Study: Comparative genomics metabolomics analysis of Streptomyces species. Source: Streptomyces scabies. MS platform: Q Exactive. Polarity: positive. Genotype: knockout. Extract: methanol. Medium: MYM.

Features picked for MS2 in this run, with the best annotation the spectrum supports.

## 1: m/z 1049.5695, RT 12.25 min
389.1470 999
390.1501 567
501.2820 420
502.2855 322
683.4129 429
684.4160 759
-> No confident match or formula.

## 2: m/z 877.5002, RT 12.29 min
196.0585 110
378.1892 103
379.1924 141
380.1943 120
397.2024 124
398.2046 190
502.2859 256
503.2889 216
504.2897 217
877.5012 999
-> Not annotated.

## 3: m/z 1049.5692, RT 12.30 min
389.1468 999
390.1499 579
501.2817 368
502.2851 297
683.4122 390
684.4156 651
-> Unassigned.

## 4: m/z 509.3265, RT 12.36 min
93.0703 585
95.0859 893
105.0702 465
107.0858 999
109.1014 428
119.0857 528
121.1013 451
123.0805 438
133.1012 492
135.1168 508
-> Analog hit: Alisol F 24-acetate | CC(=O)OC(C1CC(C)C2=C3CC(O)C4C5(C)CCC(=O)C(C)(C)C5CCC4(C)C3(C)CC2O1)C(C)(C)O | [M+H-H2O]+ | delta -4.0313 | -H4. That gives C32H45O5+. The link is tentative.
Peak assignments: m/z 135.1168 C10H15+; m/z 133.1012 C10H13+; m/z 123.0805 C8H11O+; m/z 121.1013 C9H13+; m/z 119.0857 C9H11+; m/z 109.1014 C8H13+; m/z 107.0858 C8H11+; m/z 105.0702 C8H9+; m/z 95.0859 C7H11+; m/z 93.0703 C7H9+

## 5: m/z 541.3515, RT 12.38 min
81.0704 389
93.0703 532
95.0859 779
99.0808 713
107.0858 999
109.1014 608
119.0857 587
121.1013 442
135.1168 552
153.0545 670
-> Ion formula C33H49O6+; adduct and structure open. Confidence 0.98.
Peak assignments: m/z 153.0545 C8H9O3+; m/z 135.1168 C10H15+; m/z 121.1013 C9H13+; m/z 119.0857 C9H11+; m/z 109.1014 C8H13+; m/z 107.0858 C8H11+; m/z 99.0808 C6H11O+; m/z 95.0859 C7H11+; m/z 93.0703 C7H9+; m/z 81.0704 C6H9+

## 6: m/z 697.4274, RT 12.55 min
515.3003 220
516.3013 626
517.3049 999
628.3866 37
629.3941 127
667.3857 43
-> No confident match or formula.

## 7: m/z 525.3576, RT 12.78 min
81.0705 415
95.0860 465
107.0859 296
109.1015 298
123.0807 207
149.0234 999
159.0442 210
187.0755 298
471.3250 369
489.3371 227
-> The ion is best explained as C33H49O5+.
Peak assignments: m/z 489.3371 C33H45O3+; m/z 471.3250 C33H43O2+; m/z 187.0755 C12H11O2+; m/z 159.0442 C10H7O2+; m/z 149.0234 C8H5O3+; m/z 123.0807 C8H11O+; m/z 109.1015 C8H13+; m/z 107.0859 C8H11+; m/z 95.0860 C7H11+; m/z 81.0705 C6H9+

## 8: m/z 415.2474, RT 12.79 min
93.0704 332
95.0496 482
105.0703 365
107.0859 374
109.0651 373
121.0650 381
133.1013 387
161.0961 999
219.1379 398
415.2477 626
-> Ion formula C25H35O5+; adduct and structure open. Confidence 0.98.
Peak assignments: m/z 415.2477 precursor; m/z 219.1379 C14H19O2+; m/z 161.0961 C11H13O+; m/z 133.1013 C10H13+; m/z 121.0650 C8H9O+; m/z 109.0651 C7H9O+; m/z 107.0859 C8H11+; m/z 105.0703 C8H9+; m/z 95.0496 C6H7O+; m/z 93.0704 C7H9+

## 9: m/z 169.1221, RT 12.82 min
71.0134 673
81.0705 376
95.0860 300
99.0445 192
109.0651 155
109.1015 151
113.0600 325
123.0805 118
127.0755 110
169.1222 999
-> Ion formula C10H17O2+; adduct and structure open. Confidence 1.00.
Peak assignments: m/z 169.1222 precursor; m/z 127.0755 C7H11O2+; m/z 123.0805 C8H11O+; m/z 113.0600 C6H9O2+; m/z 109.1015 C8H13+; m/z 109.0651 C7H9O+; m/z 99.0445 C5H7O2+; m/z 95.0860 C7H11+; m/z 81.0705 C6H9+; m/z 71.0134 C3H3O2+

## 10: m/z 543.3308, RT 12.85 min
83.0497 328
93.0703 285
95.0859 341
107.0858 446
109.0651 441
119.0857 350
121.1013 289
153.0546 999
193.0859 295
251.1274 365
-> Ion formula C32H47O7+; adduct and structure open. Confidence 0.99.
Peak assignments: m/z 251.1274 C14H19O4+; m/z 193.0859 C11H13O3+; m/z 153.0546 C8H9O3+; m/z 121.1013 C9H13+; m/z 119.0857 C9H11+; m/z 109.0651 C7H9O+; m/z 107.0858 C8H11+; m/z 95.0859 C7H11+; m/z 93.0703 C7H9+; m/z 83.0497 C5H7O+

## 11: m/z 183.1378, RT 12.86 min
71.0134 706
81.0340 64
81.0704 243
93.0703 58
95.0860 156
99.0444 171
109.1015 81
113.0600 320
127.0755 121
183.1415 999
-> No confident match or formula.

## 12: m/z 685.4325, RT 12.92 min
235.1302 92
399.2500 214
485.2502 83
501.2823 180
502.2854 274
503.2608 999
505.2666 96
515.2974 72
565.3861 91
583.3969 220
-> No annotation.

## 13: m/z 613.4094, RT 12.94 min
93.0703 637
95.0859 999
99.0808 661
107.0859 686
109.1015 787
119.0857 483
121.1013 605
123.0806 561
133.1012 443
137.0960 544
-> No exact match. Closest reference: carbenoxolone, CC1(C(=O)O)CCC2(C)CCC3(C)C(=CC(=O)C4C5(C)CCC(OC(=O)CCC(=O)O)C(C)(C)C5CCC43C)C2C1 ([M+H]+ 571.3629), shifted by +42.0470 (+C3H6). Ion C37H57O7+, neutral C37H56O7. The link is tentative.
Peak assignments: m/z 137.0960 C9H13O+; m/z 133.1012 C10H13+; m/z 123.0806 C8H11O+; m/z 121.1013 C9H13+; m/z 119.0857 C9H11+; m/z 109.1015 C8H13+; m/z 107.0859 C8H11+; m/z 95.0859 C7H11+; m/z 93.0703 C7H9+

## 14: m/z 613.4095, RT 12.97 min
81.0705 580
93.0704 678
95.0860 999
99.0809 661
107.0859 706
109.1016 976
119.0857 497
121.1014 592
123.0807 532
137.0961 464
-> Ion formula C37H57O7+; adduct and structure open. Confidence 0.93.
Peak assignments: m/z 137.0961 C9H13O+; m/z 123.0807 C8H11O+; m/z 121.1014 C9H13+; m/z 119.0857 C9H11+; m/z 109.1016 C8H13+; m/z 107.0859 C8H11+; m/z 99.0809 C6H11O+; m/z 95.0860 C7H11+; m/z 93.0704 C7H9+; m/z 81.0705 C6H9+

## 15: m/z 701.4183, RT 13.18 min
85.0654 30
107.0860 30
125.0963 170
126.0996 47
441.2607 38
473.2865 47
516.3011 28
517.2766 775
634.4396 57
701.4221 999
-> No annotation.

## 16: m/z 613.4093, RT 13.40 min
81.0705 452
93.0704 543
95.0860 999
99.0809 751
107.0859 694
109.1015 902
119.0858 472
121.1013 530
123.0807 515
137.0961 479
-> Ion formula C37H57O7+; adduct and structure open. Confidence 0.93.
Peak assignments: m/z 137.0961 C9H13O+; m/z 123.0807 C8H11O+; m/z 121.1013 C9H13+; m/z 119.0858 C9H11+; m/z 109.1015 C8H13+; m/z 107.0859 C8H11+; m/z 99.0809 C6H11O+; m/z 95.0860 C7H11+; m/z 93.0704 C7H9+; m/z 81.0705 C6H9+

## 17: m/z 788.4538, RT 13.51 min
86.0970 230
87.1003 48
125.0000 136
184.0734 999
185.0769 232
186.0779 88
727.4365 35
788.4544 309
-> Not annotated.

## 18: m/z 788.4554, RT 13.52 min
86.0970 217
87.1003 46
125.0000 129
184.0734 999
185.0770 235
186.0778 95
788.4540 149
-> Not annotated.

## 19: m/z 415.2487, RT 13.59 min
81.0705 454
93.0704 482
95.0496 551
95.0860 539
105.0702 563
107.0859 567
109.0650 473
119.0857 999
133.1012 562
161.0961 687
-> Ion formula C25H35O5+; adduct and structure open. Confidence 0.98.
Peak assignments: m/z 161.0961 C11H13O+; m/z 133.1012 C10H13+; m/z 119.0857 C9H11+; m/z 109.0650 C7H9O+; m/z 107.0859 C8H11+; m/z 105.0702 C8H9+; m/z 95.0860 C7H11+; m/z 95.0496 C6H7O+; m/z 93.0704 C7H9+; m/z 81.0705 C6H9+

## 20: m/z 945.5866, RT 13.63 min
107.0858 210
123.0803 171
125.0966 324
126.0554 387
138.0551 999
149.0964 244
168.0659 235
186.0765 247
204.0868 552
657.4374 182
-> C48H85N2O16+; most likely C48H81NO16 as [M+NH4]+. No structure assigned. Likely class: Organooxygen compounds. Confidence 0.96.
Peak assignments: m/z 204.0868 C8H14NO5+; m/z 186.0765 C8H12NO4+; m/z 168.0659 C8H10NO3+; m/z 149.0964 C10H13O+; m/z 138.0551 C7H8NO2+; m/z 126.0554 C6H8NO2+; m/z 125.0966 C8H13O+; m/z 123.0803 C8H11O+; m/z 107.0858 C8H11+

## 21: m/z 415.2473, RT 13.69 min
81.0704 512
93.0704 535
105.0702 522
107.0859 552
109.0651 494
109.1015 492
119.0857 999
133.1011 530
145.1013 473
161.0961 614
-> Ion formula C25H35O5+; adduct and structure open. Confidence 0.98.
Peak assignments: m/z 161.0961 C11H13O+; m/z 145.1013 C11H13+; m/z 133.1011 C10H13+; m/z 119.0857 C9H11+; m/z 109.1015 C8H13+; m/z 109.0651 C7H9O+; m/z 107.0859 C8H11+; m/z 105.0702 C8H9+; m/z 93.0704 C7H9+; m/z 81.0704 C6H9+

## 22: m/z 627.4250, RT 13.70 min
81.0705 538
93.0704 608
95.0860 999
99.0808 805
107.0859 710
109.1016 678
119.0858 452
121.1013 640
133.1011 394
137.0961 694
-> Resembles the [M+H]+ spectrum of carbenoxolone (CC1(C(=O)O)CCC2(C)CCC3(C)C(=CC(=O)C4C5(C)CCC(OC(=O)CCC(=O)O)C(C)(C)C5CCC43C)C2C1, m/z 571.3629); the precursor differs by +C4H8. Ion C38H59O7+, neutral C38H58O7. The formula is firmer than the structure.
Peak assignments: m/z 133.1011 C10H13+; m/z 121.1013 C9H13+; m/z 119.0858 C9H11+; m/z 109.1016 C8H13+; m/z 107.0859 C8H11+; m/z 95.0860 C7H11+; m/z 93.0704 C7H9+; m/z 81.0705 C6H9+

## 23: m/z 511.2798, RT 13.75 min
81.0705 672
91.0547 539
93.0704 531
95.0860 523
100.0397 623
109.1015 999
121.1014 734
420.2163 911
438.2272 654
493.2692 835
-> C29H39N2O6+; most likely C29H38N2O6 as [M+H]+. No structure assigned. Confidence 0.92.
Peak assignments: m/z 493.2692 C29H37N2O5+; m/z 438.2272 C26H32NO5+; m/z 420.2163 C26H30NO4+; m/z 121.1014 C9H13+; m/z 109.1015 C8H13+; m/z 100.0397 C4H6NO2+; m/z 95.0860 C7H11+; m/z 93.0704 C7H9+; m/z 91.0547 C7H7+; m/z 81.0705 C6H9+

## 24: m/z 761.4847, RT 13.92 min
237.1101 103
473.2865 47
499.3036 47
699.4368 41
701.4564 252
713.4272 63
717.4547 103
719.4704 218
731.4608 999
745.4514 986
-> Unassigned.

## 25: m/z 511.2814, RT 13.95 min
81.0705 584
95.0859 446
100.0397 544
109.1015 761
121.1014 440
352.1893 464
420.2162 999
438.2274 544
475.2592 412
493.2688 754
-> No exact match. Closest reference: a known compound, CC(=O)C1C(C)CC2C1C=CC1C3CC=CC(=O)NCCC(O)c4[nH]c(O)c(c4O)C(=O)C=CC3CC12 ([M+H]+ 509.2646), shifted by +2.0157 (+H2). Likely C29H38N2O6, observed as [M+H]+. The formula is firmer than the structure.
Peak assignments: m/z 493.2688 C29H37N2O5+; m/z 475.2592 C29H35N2O4+; m/z 438.2274 C26H32NO5+; m/z 420.2162 C26H30NO4+; m/z 121.1014 C9H13+; m/z 109.1015 C8H13+; m/z 100.0397 C4H6NO2+; m/z 95.0859 C7H11+; m/z 81.0705 C6H9+

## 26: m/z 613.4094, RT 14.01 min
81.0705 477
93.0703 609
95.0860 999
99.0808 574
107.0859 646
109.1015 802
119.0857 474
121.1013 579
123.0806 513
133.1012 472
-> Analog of carbenoxolone (CC1(C(=O)O)CCC2(C)CCC3(C)C(=CC(=O)C4C5(C)CCC(OC(=O)CCC(=O)O)C(C)(C)C5CCC43C)C2C1); mass difference +42.0470, +C3H6. Ion C37H57O7+, neutral C37H56O7. The scaffold is a hypothesis.
Peak assignments: m/z 133.1012 C10H13+; m/z 123.0806 C8H11O+; m/z 121.1013 C9H13+; m/z 119.0857 C9H11+; m/z 109.1015 C8H13+; m/z 107.0859 C8H11+; m/z 95.0860 C7H11+; m/z 93.0703 C7H9+; m/z 81.0705 C6H9+

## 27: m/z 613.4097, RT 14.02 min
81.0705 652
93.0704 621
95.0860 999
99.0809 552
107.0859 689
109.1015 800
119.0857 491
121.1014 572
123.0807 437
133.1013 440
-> Ion formula C37H57O7+; adduct and structure open. Confidence 0.93.
Peak assignments: m/z 133.1013 C10H13+; m/z 123.0807 C8H11O+; m/z 121.1014 C9H13+; m/z 119.0857 C9H11+; m/z 109.1015 C8H13+; m/z 107.0859 C8H11+; m/z 99.0809 C6H11O+; m/z 95.0860 C7H11+; m/z 93.0704 C7H9+; m/z 81.0705 C6H9+

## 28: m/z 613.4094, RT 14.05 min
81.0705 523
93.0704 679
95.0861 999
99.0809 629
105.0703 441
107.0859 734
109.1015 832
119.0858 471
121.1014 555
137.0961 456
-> Ion formula C37H57O7+; adduct and structure open. Confidence 0.93.
Peak assignments: m/z 137.0961 C9H13O+; m/z 121.1014 C9H13+; m/z 119.0858 C9H11+; m/z 109.1015 C8H13+; m/z 107.0859 C8H11+; m/z 105.0703 C8H9+; m/z 99.0809 C6H11O+; m/z 95.0861 C7H11+; m/z 93.0704 C7H9+; m/z 81.0705 C6H9+

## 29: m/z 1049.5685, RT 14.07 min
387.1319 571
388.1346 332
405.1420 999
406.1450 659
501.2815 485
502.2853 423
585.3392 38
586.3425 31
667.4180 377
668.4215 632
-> No annotation.

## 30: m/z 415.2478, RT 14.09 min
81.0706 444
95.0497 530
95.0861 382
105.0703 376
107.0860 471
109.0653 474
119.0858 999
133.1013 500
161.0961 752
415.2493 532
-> Ion formula C25H35O5+; adduct and structure open. Confidence 0.98.
Peak assignments: m/z 415.2493 precursor; m/z 161.0961 C11H13O+; m/z 133.1013 C10H13+; m/z 119.0858 C9H11+; m/z 109.0653 C7H9O+; m/z 107.0860 C8H11+; m/z 105.0703 C8H9+; m/z 95.0861 C7H11+; m/z 95.0497 C6H7O+; m/z 81.0706 C6H9+

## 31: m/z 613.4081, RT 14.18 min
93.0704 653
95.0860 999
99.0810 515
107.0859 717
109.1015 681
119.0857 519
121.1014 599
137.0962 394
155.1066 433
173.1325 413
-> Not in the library, but it fragments like carbenoxolone (CC1(C(=O)O)CCC2(C)CCC3(C)C(=CC(=O)C4C5(C)CCC(OC(=O)CCC(=O)O)C(C)(C)C5CCC43C)C2C1) offset by +42.0470 = +C3H6. So [M+H]+ of C37H56O7. The link is tentative.
Peak assignments: m/z 173.1325 C13H17+; m/z 137.0962 C9H13O+; m/z 121.1014 C9H13+; m/z 119.0857 C9H11+; m/z 109.1015 C8H13+; m/z 107.0859 C8H11+; m/z 95.0860 C7H11+; m/z 93.0704 C7H9+

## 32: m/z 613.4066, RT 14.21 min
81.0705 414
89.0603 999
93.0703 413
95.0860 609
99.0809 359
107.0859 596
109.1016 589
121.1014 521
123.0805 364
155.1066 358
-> Ion formula C37H57O7+; adduct and structure open. Confidence 0.93.
Peak assignments: m/z 155.1066 C9H15O2+; m/z 123.0805 C8H11O+; m/z 121.1014 C9H13+; m/z 109.1016 C8H13+; m/z 107.0859 C8H11+; m/z 99.0809 C6H11O+; m/z 95.0860 C7H11+; m/z 93.0703 C7H9+; m/z 81.0705 C6H9+

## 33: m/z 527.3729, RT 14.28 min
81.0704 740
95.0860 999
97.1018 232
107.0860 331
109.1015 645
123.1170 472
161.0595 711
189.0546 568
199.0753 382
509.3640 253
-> Level 4: C33H51O5+.
Peak assignments: m/z 509.3640 C33H49O4+; m/z 199.0753 C13H11O2+; m/z 189.0546 C11H9O3+; m/z 161.0595 C10H9O2+; m/z 123.1170 C9H15+; m/z 109.1015 C8H13+; m/z 107.0860 C8H11+; m/z 97.1018 C7H13+; m/z 95.0860 C7H11+; m/z 81.0704 C6H9+

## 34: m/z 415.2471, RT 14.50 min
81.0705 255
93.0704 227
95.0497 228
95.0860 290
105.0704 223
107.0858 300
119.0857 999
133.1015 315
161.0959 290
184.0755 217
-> Ion formula C25H35O5+; adduct and structure open. Confidence 0.98.
Peak assignments: m/z 161.0959 C11H13O+; m/z 133.1015 C10H13+; m/z 119.0857 C9H11+; m/z 107.0858 C8H11+; m/z 105.0704 C8H9+; m/z 95.0860 C7H11+; m/z 95.0497 C6H7O+; m/z 93.0704 C7H9+; m/z 81.0705 C6H9+

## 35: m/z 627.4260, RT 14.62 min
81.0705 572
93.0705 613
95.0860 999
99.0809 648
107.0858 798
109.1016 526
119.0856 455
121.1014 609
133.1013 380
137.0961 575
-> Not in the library, but it fragments like carbenoxolone (CC1(C(=O)O)CCC2(C)CCC3(C)C(=CC(=O)C4C5(C)CCC(OC(=O)CCC(=O)O)C(C)(C)C5CCC43C)C2C1) offset by +56.0626 = +C4H8. So [M+H]+ of C38H58O7. Treat the relationship as a lead only.
Peak assignments: m/z 133.1013 C10H13+; m/z 121.1014 C9H13+; m/z 119.0856 C9H11+; m/z 109.1016 C8H13+; m/z 107.0858 C8H11+; m/z 95.0860 C7H11+; m/z 93.0705 C7H9+; m/z 81.0705 C6H9+

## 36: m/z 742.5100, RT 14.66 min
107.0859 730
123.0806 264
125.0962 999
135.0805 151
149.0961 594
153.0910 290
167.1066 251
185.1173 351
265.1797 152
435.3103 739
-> Nigericin, COC1CC(CC2CCC(C)C(C(C)C(=O)O)O2)OC2(OC(C)(C3CCC(C)(C4OC(C5OC(O)(CO)C(C)CC5C)CC4C)O3)CC2C)C1C or a close isomer (C40H68O11, [M+NH4]+). Confidence 0.93.
Chance of each structure for C40H68O11 [M+NH4]+: Nigericin, COC1CC(CC2CCC(C)C(C(C)C(=O)O)O2)OC2(OC(C)(C3CCC(C)(C4OC(C5OC(O)(CO)C(C)CC5C)CC4C)O3)CC2C)C1C (0.20); Abierixin, COC1CC(CC(O)CCC(C)C=C(C)C(=O)O)OC2(OC(C)(C3CCC(C)(C4OC(C5OC(O)(CO)C(C)CC5C)CC4C)O3)CC2C)C1C (0.06); COC(=O)C(C)C1OC(CC2CC(O)C(C)C3(O2)OC(C)(C2CCC(C)(C4OC(C5OC(O)(CO)C(C)CC5C)CC4C)O2)CC3C)CCC1C (in silico) (0.04); something else (0.70)
Peak assignments: m/z 435.3103 C26H43O5+; m/z 265.1797 C16H25O3+; m/z 185.1173 C10H17O3+; m/z 167.1066 C10H15O2+; m/z 153.0910 C9H13O2+; m/z 149.0961 C10H13O+; m/z 135.0805 C9H11O+; m/z 125.0962 C8H13O+; m/z 123.0806 C8H11O+; m/z 107.0859 C8H11+

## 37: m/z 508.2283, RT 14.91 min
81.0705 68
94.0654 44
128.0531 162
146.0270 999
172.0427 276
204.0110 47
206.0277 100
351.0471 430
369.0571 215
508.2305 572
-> Unassigned.

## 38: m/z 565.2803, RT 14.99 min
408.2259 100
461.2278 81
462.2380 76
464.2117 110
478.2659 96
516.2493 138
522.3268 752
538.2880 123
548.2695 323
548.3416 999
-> Not annotated.
